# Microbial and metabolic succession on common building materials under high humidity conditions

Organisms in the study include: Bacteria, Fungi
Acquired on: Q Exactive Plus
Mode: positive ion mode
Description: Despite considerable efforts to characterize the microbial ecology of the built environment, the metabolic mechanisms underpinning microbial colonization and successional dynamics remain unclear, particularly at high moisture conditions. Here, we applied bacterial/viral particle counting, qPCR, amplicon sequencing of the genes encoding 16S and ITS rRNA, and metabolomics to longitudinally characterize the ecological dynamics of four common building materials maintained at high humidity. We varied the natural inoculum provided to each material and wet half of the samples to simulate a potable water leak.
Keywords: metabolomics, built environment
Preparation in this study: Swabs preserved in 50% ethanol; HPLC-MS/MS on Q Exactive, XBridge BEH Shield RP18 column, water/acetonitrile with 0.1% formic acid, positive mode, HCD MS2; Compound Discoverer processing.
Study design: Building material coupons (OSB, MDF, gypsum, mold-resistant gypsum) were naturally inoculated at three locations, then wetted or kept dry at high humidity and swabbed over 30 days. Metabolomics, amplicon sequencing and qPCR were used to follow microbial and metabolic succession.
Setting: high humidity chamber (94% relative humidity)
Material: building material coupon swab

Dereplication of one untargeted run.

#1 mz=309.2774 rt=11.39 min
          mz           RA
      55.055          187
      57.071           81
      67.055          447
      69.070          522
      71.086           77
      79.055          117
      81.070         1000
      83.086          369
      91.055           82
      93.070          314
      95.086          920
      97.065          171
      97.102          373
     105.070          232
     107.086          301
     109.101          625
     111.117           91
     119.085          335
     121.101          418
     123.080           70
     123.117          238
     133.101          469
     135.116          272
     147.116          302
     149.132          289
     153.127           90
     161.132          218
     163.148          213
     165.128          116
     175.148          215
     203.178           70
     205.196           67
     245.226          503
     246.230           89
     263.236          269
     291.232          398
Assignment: Composition C20H37O2+; not identified further. Likely class: Fatty Acyls.
Peak formulas, by exact mass: 55.055 C4H7+; 57.071 C4H9+; 67.055 C5H7+; 69.070 C5H9+; 71.086 C5H11+; 79.055 C6H7+; 81.070 C6H9+; 83.086 C6H11+; 91.055 C7H7+; 93.070 C7H9+; 95.086 C7H11+; 97.065 C6H9O+; 97.102 C7H13+; 105.070 C8H9+; 107.086 C8H11+; 109.101 C8H13+; 111.117 C8H15+; 119.085 C9H11+; 121.101 C9H13+; 123.080 C8H11O+; 123.117 C9H15+; 133.101 C10H13+; 135.116 C10H15+; 147.116 C11H15+; 149.132 C11H17+; 153.127 C10H17O+; 161.132 C12H17+; 163.148 C12H19+; 165.128 C11H17O+; 245.226 C18H29+ loss of C2H8O2; 263.236 C18H31O+ loss of C2H6O

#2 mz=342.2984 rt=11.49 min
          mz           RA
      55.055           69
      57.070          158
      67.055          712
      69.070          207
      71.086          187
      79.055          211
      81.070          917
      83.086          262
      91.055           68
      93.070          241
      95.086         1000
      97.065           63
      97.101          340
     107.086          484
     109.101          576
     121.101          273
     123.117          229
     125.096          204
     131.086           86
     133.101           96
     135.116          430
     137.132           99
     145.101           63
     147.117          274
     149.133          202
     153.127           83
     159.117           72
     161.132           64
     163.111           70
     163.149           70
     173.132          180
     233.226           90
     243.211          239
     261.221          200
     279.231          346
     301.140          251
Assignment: C20H40NO3+; most likely C20H36O3 as [M+NH4]+. No structure assigned.
Peak formulas, by exact mass: 55.055 C4H7+; 57.070 C4H9+; 67.055 C5H7+; 69.070 C5H9+; 71.086 C5H11+; 79.055 C6H7+; 81.070 C6H9+; 83.086 C6H11+; 91.055 C7H7+; 93.070 C7H9+; 95.086 C7H11+; 97.065 C6H9O+; 97.101 C7H13+; 107.086 C8H11+; 109.101 C8H13+; 121.101 C9H13+; 123.117 C9H15+; 125.096 C8H13O+; 131.086 C10H11+; 133.101 C10H13+; 135.116 C10H15+; 137.132 C10H17+; 145.101 C11H13+; 147.117 C11H15+; 149.133 C11H17+; 153.127 C10H17O+; 159.117 C12H15+; 161.132 C12H17+; 163.111 C11H15O+; 163.149 C12H19+; 173.132 C13H17+; 233.226 C17H29+; 243.211 C18H27+ loss of C2H13NO3; 261.221 C18H29O+ loss of C2H11NO2; 279.231 C18H31O2+ loss of C2H9NO

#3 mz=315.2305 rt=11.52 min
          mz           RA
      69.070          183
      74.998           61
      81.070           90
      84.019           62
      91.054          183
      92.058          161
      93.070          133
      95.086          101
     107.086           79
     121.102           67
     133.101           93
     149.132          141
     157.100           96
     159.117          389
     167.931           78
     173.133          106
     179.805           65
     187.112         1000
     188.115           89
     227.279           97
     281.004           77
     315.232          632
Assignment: Composition C21H31O2+; not identified further.
Peak formulas, by exact mass: 69.070 C5H9+; 81.070 C6H9+; 91.054 C7H7+; 93.070 C7H9+; 95.086 C7H11+; 107.086 C8H11+; 121.102 C9H13+; 133.101 C10H13+; 149.132 C11H17+; 157.100 C12H13+; 159.117 C12H15+; 173.133 C13H17+; 187.112 C13H15O+; 315.232 precursor
Possible structures for C21H30O2 [M+H]+ (probability): Methyl dehydroabietate, COC(=O)C1(C)CCCC2(C)c3ccc(C(C)C)cc3CCC12 29%; Cc1cc2c(cc1C(C)C)CCC1C(C)(C(=O)O)CCCC21C 6%; COC(=O)C=C(C)C=CC=C(C)C=CC1=C(C)CCCC1(C)C 3%; not listed 62%

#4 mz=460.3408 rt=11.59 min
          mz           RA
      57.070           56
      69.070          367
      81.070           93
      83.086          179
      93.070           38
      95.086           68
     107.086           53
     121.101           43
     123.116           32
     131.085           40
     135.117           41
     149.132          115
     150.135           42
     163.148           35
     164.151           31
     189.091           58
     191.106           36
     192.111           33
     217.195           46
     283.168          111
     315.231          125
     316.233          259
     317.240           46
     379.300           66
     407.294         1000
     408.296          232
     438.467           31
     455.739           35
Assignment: C28H46NO4+; most likely C28H42O4 as [M+NH4]+. No structure assigned.
Peak formulas, by exact mass: 57.070 C4H9+; 69.070 C5H9+; 81.070 C6H9+; 83.086 C6H11+; 95.086 C7H11+; 107.086 C8H11+; 121.101 C9H13+; 135.117 C10H15+; 149.132 C11H17+; 189.091 C12H13O2+; 217.195 C16H25+; 315.231 C21H31O2+; 379.300 C27H39O+ loss of CH7NO3; 407.294 C28H39O2+ loss of 2 H2O + NH3

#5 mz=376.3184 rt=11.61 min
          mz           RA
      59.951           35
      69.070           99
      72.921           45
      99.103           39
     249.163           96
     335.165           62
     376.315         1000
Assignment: No annotation.

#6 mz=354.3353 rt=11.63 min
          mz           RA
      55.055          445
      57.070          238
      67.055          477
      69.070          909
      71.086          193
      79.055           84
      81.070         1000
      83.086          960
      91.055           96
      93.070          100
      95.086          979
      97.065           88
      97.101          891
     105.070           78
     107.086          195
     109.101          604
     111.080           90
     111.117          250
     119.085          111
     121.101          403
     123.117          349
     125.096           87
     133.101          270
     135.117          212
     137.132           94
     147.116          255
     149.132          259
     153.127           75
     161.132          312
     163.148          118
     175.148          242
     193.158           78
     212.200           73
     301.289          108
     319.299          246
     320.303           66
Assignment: Composition C22H44NO2+; not identified further.
Peak formulas, by exact mass: 55.055 C4H7+; 57.070 C4H9+; 67.055 C5H7+; 69.070 C5H9+; 71.086 C5H11+; 79.055 C6H7+; 81.070 C6H9+; 83.086 C6H11+; 91.055 C7H7+; 93.070 C7H9+; 95.086 C7H11+; 97.065 C6H9O+; 97.101 C7H13+; 105.070 C8H9+; 107.086 C8H11+; 109.101 C8H13+; 111.080 C7H11O+; 111.117 C8H15+; 119.085 C9H11+; 121.101 C9H13+; 123.117 C9H15+; 125.096 C8H13O+; 133.101 C10H13+; 135.117 C10H15+; 137.132 C10H17+; 147.116 C11H15+; 149.132 C11H17+; 153.127 C10H17O+; 161.132 C12H17+; 163.148 C12H19+; 175.148 C13H19+; 193.158 C13H21O+; 212.200 C13H26NO+; 301.289 C22H37+ loss of 2 H2O + NH3; 319.299 C22H39O+ loss of H2O + NH3

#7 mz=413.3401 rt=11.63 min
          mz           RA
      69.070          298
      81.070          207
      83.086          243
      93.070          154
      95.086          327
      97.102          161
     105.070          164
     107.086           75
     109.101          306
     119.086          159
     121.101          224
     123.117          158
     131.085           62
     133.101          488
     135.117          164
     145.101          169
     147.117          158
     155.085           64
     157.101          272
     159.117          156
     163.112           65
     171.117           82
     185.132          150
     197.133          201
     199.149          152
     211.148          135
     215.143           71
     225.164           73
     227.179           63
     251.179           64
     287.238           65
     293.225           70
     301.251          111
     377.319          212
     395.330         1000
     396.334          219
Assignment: Composition C28H45O2+; not identified further.
Peak formulas, by exact mass: 69.070 C5H9+; 81.070 C6H9+; 83.086 C6H11+; 93.070 C7H9+; 95.086 C7H11+; 97.102 C7H13+; 105.070 C8H9+; 107.086 C8H11+; 109.101 C8H13+; 119.086 C9H11+; 121.101 C9H13+; 123.117 C9H15+; 131.085 C10H11+; 133.101 C10H13+; 135.117 C10H15+; 145.101 C11H13+; 147.117 C11H15+; 155.085 C12H11+; 157.101 C12H13+; 159.117 C12H15+; 163.112 C11H15O+; 171.117 C13H15+; 185.132 C14H17+; 197.133 C15H17+; 199.149 C15H19+; 211.148 C16H19+; 215.143 C15H19O+; 225.164 C17H21+; 227.179 C17H23+; 301.251 C21H33O+; 377.319 C28H41+ loss of 2 H2O; 395.330 C28H43O+ loss of H2O
Possible structures for C28H44O2 [M+H]+ (probability): 1alpha-hydroxyvitamin D2, C=C1C(=CC=C2CCCC3(C)C2CCC3C(C)C=CC(C)C(C)C)CC(O)CC1O 11%; 3beta-hydroxyergosta-8,24(28)-dien-7-one, C=C(CCC(C)C1CCC2C3=C(CCC21C)C1(C)CCC(O)CC1CC3=O)C(C)C 5%; not listed 84%

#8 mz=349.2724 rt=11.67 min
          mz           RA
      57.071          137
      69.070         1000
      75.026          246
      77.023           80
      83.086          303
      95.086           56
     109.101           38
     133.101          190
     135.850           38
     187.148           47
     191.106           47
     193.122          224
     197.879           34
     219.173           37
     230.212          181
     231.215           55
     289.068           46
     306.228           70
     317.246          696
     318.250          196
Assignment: Composition C22H37O3+; not identified further.
Peak formulas, by exact mass: 57.071 C4H9+; 69.070 C5H9+; 77.023 C2H5O3+; 83.086 C6H11+; 95.086 C7H11+; 133.101 C10H13+; 187.148 C14H19+; 191.106 C12H15O2+; 193.122 C12H17O2+; 317.246 C21H33O2+ loss of CH4O

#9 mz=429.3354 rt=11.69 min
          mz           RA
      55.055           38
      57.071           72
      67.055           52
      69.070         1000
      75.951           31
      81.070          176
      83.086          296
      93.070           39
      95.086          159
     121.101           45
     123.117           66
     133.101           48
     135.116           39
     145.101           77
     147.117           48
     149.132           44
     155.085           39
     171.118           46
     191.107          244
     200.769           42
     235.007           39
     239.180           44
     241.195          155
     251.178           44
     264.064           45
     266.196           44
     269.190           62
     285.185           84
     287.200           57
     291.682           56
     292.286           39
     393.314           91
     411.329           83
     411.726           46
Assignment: Composition C28H45O3+; not identified further. Likely class: Steroids and steroid derivatives.
Peak formulas, by exact mass: 57.071 C4H9+; 67.055 C5H7+; 69.070 C5H9+; 81.070 C6H9+; 83.086 C6H11+; 95.086 C7H11+; 121.101 C9H13+; 123.117 C9H15+; 133.101 C10H13+; 145.101 C11H13+; 147.117 C11H15+; 149.132 C11H17+; 191.107 C12H15O2+; 239.180 C18H23+; 241.195 C18H25+; 269.190 C19H25O+; 285.185 C19H25O2+; 287.200 C19H27O2+; 393.314 C28H41O+ loss of 2 H2O

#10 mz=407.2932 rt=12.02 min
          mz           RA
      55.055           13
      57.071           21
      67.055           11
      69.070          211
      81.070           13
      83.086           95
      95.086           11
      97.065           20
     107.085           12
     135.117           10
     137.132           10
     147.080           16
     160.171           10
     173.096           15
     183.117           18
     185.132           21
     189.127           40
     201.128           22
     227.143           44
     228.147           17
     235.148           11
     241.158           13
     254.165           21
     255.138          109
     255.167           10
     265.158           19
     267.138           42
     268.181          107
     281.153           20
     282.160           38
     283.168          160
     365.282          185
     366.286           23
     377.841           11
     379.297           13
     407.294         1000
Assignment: Ion formula probably C28H39O2+.
Peak formulas, by exact mass: 55.055 C4H7+; 57.071 C4H9+; 67.055 C5H7+; 69.070 C5H9+; 81.070 C6H9+; 83.086 C6H11+; 95.086 C7H11+; 97.065 C6H9O+; 107.085 C8H11+; 135.117 C10H15+; 137.132 C10H17+; 147.080 C10H11O+; 173.096 C12H13O+; 183.117 C14H15+; 185.132 C14H17+; 189.127 C13H17O+; 201.128 C14H17O+; 227.143 C16H19O+; 235.148 C18H19+; 241.158 C17H21O+; 255.138 C17H19O2+; 265.158 C19H21O+; 267.138 C18H19O2+; 268.181 C19H24O+•; 281.153 C19H21O2+; 282.160 C19H22O2+•; 283.168 C19H23O2+; 365.282 C26H37O+ loss of C2H2O; 379.297 C27H39O+ loss of CO; 407.294 precursor

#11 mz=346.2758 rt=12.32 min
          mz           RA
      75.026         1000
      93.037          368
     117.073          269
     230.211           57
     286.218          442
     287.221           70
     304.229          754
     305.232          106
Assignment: No annotation.

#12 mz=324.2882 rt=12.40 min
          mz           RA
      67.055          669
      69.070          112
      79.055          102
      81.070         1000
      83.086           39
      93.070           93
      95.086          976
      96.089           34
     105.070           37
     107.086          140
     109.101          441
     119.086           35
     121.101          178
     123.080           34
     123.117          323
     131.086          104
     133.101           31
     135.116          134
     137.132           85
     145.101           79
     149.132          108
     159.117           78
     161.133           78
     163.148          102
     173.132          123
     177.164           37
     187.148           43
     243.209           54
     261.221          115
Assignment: Composition C20H38NO2+; not identified further. Likely class: Fatty Acyls.
Peak formulas, by exact mass: 67.055 C5H7+; 69.070 C5H9+; 79.055 C6H7+; 81.070 C6H9+; 93.070 C7H9+; 95.086 C7H11+; 107.086 C8H11+; 109.101 C8H13+; 121.101 C9H13+; 123.117 C9H15+; 131.086 C10H11+; 135.116 C10H15+; 137.132 C10H17+; 145.101 C11H13+; 149.132 C11H17+; 159.117 C12H15+; 161.133 C12H17+; 163.148 C12H19+; 173.132 C13H17+; 261.221 C18H29O+ loss of C2H9NO

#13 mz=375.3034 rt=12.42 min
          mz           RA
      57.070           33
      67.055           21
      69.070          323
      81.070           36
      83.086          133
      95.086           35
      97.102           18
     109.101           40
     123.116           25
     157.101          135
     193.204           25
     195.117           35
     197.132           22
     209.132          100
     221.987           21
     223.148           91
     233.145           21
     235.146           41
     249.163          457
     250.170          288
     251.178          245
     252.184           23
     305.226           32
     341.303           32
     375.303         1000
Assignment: Composition C28H39+; not identified further.
Peak formulas, by exact mass: 57.070 C4H9+; 67.055 C5H7+; 69.070 C5H9+; 81.070 C6H9+; 83.086 C6H11+; 95.086 C7H11+; 109.101 C8H13+; 123.116 C9H15+; 157.101 C12H13+; 195.117 C15H15+; 197.132 C15H17+; 209.132 C16H17+; 223.148 C17H19+; 249.163 C19H21+; 251.178 C19H23+; 305.226 C23H29+ loss of C5H10; 375.303 precursor

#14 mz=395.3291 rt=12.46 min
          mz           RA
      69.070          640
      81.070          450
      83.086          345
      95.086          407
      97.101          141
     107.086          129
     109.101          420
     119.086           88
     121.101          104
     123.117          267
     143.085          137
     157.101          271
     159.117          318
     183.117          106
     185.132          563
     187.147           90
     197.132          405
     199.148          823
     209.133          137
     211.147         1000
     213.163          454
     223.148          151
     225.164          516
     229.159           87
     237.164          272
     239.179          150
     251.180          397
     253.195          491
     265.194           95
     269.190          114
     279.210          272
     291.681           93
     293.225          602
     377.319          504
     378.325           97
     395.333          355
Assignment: Composition C28H43O+; not identified further. Likely class: Steroids and steroid derivatives.
Peak formulas, by exact mass: 69.070 C5H9+; 81.070 C6H9+; 83.086 C6H11+; 95.086 C7H11+; 97.101 C7H13+; 107.086 C8H11+; 109.101 C8H13+; 119.086 C9H11+; 121.101 C9H13+; 123.117 C9H15+; 143.085 C11H11+; 157.101 C12H13+; 159.117 C12H15+; 183.117 C14H15+; 185.132 C14H17+; 187.147 C14H19+; 197.132 C15H17+; 199.148 C15H19+; 209.133 C16H17+; 211.147 C16H19+; 213.163 C16H21+; 223.148 C17H19+; 225.164 C17H21+; 229.159 C16H21O+; 237.164 C18H21+; 239.179 C18H23+; 251.180 C19H23+; 253.195 C19H25+; 265.194 C20H25+; 269.190 C19H25O+; 279.210 C21H27+; 293.225 C22H29+; 377.319 C28H41+ loss of H2O; 395.333 precursor
Possible structures for C28H42O [M+H]+ (probability): CC(C)C(C)C=CC(C)C1CC=C2C3=C(CCC21C)C1(C)CCC(O)CC1=CC3 10%; not listed 90%

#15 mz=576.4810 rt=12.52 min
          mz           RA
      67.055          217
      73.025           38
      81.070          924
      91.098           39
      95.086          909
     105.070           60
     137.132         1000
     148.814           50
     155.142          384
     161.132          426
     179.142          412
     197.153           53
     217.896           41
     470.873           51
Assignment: Ion formula probably C32H66NO7+.
Peak formulas, by exact mass: 67.055 C5H7+; 81.070 C6H9+; 95.086 C7H11+; 105.070 C8H9+; 137.132 C10H17+; 155.142 C10H19O+; 161.132 C12H17+; 179.142 C12H19O+; 197.153 C12H21O2+

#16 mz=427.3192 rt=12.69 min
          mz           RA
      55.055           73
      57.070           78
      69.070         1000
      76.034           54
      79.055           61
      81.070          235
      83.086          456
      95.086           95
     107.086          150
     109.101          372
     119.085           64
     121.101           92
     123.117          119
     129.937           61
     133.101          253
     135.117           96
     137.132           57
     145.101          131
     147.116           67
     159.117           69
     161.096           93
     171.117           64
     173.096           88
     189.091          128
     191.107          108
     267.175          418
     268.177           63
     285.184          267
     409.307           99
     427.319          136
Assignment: C28H43O3+; most likely C28H42O3 as [M+H]+. No structure assigned. Likely class: Steroids and steroid derivatives.
Peak formulas, by exact mass: 55.055 C4H7+; 57.070 C4H9+; 69.070 C5H9+; 79.055 C6H7+; 81.070 C6H9+; 83.086 C6H11+; 95.086 C7H11+; 107.086 C8H11+; 109.101 C8H13+; 119.085 C9H11+; 121.101 C9H13+; 123.117 C9H15+; 133.101 C10H13+; 135.117 C10H15+; 137.132 C10H17+; 145.101 C11H13+; 147.116 C11H15+; 159.117 C12H15+; 161.096 C11H13O+; 171.117 C13H15+; 173.096 C12H13O+; 189.091 C12H13O2+; 191.107 C12H15O2+; 267.175 C19H23O+; 285.184 C19H25O2+; 427.319 precursor
Possible structures for C28H42O3 [M+H]+ (probability): 5,8-Epidioxyergosta-6,9(11),22-trien-3-ol, CC(C)C(C)C=CC(C)C1CCC2C34C=CC5(CC(O)CCC5(C)C3=CCC12C)OO4 7%; CC(C)C(C)C=CC(C)C1CCC2C3C(=O)C4OC45CC(O)CCC5(C)C3=CCC12C 6%; not listed 87%

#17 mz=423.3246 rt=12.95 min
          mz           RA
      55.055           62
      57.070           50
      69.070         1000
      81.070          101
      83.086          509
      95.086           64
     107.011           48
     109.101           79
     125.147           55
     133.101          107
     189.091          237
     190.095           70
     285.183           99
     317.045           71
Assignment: Composition C29H43O2+; not identified further. Likely class: Steroids and steroid derivatives.
Peak formulas, by exact mass: 55.055 C4H7+; 57.070 C4H9+; 69.070 C5H9+; 81.070 C6H9+; 83.086 C6H11+; 95.086 C7H11+; 109.101 C8H13+; 133.101 C10H13+; 189.091 C12H13O2+; 285.183 C19H25O2+

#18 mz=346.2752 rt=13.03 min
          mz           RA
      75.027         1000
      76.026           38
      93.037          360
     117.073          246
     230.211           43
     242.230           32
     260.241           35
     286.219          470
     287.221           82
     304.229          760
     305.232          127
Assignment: Not annotated.
